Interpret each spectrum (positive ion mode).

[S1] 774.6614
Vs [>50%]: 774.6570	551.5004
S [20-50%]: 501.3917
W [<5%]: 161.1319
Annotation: Ion C48H88NO6+, likely [M+NH4]+ of C48H84O6; structure open. Class: Glycerolipids. Elutes at 579 s.
Assigned peaks: 774.6570 precursor; 551.5004 C35H67O4+; 501.3917 C32H53O4+; 161.1319 C12H17+
Structure candidates for C48H84O6 [M+NH4]+, most likely first: CCCCCCCCCCCCCCCC(=O)OCC(COC(=O)CCCCCCCCCCCCCCC)OC(=O)C(C)c1ccc(CC(C)C)cc1, p=0.30; CCCCCCCCCCCCCCCC(=O)OCC(COC(=O)C(C)c1ccc(CC(C)C)cc1)OC(=O)CCCCCCCCCCCCCCC (in silico), p=0.05; something else, p=0.65

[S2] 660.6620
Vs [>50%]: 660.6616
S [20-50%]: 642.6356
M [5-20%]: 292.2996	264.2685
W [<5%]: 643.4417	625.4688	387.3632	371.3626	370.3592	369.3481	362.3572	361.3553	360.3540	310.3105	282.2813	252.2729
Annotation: Level 3: Cer 44:1;O2 | C44H87NO3 | [M+H-H2O]+. Elutes at 562 s.
Assigned peaks: 660.6616 precursor; 642.6356 C44H82O2+•; 292.2996 C20H38N+; 282.2813 C18H36NO+; 264.2685 C18H34N+

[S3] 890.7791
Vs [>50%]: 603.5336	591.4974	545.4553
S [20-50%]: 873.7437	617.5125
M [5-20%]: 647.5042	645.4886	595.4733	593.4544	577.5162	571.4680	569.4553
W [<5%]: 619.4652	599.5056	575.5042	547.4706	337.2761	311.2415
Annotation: Ion C55H104NO7+, likely [M+NH4]+ of C55H100O7; structure open. Class: Glycerolipids. Elutes at 580 s.
Assigned peaks: 617.5125 C39H69O5+; 603.5336 C39H71O4+; 591.4974 C37H67O5+; 577.5162 C37H69O4+; 545.4553 C35H61O4+

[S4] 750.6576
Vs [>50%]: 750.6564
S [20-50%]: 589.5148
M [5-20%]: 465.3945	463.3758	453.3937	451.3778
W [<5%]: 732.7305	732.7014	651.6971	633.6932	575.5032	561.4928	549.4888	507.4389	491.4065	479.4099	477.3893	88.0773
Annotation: Level 3: TG 43:2 | C46H84O6 | [M+NH4]+. Elutes at 569 s.
Assigned peaks: 750.6564 precursor; 575.5032 C37H67O4+; 491.4065 C31H55O4+; 479.4099 C30H55O4+; 465.3945 C29H53O4+; 463.3758 C29H51O4+; 453.3937 C28H53O4+; 451.3778 C28H51O4+

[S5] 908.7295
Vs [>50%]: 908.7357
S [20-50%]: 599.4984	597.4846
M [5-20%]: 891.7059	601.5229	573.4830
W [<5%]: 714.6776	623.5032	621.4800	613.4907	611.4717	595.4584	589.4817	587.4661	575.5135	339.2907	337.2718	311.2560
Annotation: Ion formula C57H98NO7+; adduct and structure open. Class: Glycerolipids. Elutes at 570 s.
Assigned peaks: 908.7357 precursor; 891.7059 C57H95O7+ loss of NH3; 623.5032 C41H67O4+; 597.4846 C39H65O4+; 595.4584 C35H63O7+; 589.4817 C37H65O5+; 587.4661 C37H63O5+; 339.2907 C21H39O3+; 337.2718 C21H37O3+

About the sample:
Source: Homo sapiens
Material: fasted plasma
Method: positive mode QTOF
Clinical group: bipolar disorder (type I)
Title: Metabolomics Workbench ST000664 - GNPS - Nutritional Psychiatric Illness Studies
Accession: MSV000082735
